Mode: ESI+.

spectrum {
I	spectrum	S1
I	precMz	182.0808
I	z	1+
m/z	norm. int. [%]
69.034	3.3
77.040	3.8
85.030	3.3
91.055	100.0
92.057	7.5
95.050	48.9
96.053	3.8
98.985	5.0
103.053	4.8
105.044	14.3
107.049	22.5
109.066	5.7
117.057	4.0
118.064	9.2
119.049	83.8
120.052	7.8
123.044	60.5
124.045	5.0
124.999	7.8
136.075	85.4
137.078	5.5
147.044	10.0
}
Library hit: Tyrosine; C9H11NO3; [M+H]+; NC(Cc1ccc(O)cc1)C(=O)O. Compound class: Organic acids and derivatives / Carboxylic acids and derivatives. Retention 0.3 min.
Peak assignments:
- 147.044 C9H7O2+
- 136.075 C8H10NO+ tyrosine immonium
- 123.044 C7H7O2+
- 119.049 C8H7O+
- 107.049 C7H7O+ hydroxybenzyl
- 103.053 C8H7+
- 95.050 C6H7O+ (piece *c1ccc(O)cc1)
- 91.055 C7H7+ benzyl/tropylium

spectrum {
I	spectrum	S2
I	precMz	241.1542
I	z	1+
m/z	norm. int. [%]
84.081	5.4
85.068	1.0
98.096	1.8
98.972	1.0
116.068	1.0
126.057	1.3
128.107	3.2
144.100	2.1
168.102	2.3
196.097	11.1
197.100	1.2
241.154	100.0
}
The ion is C12H21N2O3+. Retention 0.4 min.
Peak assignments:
- 241.154 C12H21N2O3+ precursor
- 196.097 C10H14NO3+
- 168.102 C9H14NO2+
- 128.107 C7H14NO+
- 98.096 C6H12N+
- 84.081 C5H10N+

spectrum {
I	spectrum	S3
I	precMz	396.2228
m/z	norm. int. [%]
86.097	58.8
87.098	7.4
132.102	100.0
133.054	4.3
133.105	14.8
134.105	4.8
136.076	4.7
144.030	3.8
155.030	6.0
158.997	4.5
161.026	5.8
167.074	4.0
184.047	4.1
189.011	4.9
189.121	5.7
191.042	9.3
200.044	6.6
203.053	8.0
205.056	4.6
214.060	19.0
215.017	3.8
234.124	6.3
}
No annotation. Retention 0.4 min.

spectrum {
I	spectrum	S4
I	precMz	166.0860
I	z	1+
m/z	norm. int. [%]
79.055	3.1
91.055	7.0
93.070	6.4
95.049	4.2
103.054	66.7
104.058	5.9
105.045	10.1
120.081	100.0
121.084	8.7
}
Level 2: Phenylalanine | C9H11NO2 | [M+H]+ | C(N)(Cc1ccccc1)C(=O)O. Belongs to Carboxylic acids and derivatives. Retention 0.5 min.
Peak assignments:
- 120.081 C8H10N+ phenylalanine immonium
- 103.054 C8H7+
- 95.049 C6H7O+
- 93.070 C7H9+ (piece *Cc1ccccc1)
- 91.055 C7H7+ benzyl/tropylium
- 79.055 C6H7+ (piece *c1ccccc1)

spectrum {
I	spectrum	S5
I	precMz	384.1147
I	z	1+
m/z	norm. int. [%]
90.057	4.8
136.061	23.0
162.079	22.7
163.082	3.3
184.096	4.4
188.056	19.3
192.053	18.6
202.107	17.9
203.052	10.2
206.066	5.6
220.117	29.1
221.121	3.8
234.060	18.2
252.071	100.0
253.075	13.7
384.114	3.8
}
C14H17N5O8, [M+H]+: S-N6-succinyladenosine or an isomer (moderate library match). O=C(O)CC(Nc1ncnc2c1ncn2C1OC(CO)C(O)C1O)C(=O)O. Belongs to Nucleosides, nucleotides, and analogues / Purine nucleosides. Retention 0.7 min.
Peak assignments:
- 384.114 C14H18N5O8+ precursor
- 206.066 C7H12NO6+
- 192.053 C9H8N2O3+•

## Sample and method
Source given for the study: food metagenome
Acquired on: maXis
Study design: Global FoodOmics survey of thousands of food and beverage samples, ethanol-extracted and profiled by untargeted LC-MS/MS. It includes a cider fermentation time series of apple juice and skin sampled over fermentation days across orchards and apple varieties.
Sample metadata: material: food; method: C18 reverse phase, positive ESI, maXis Impact HD
Project: GFOP - Food - Plate1-26;28
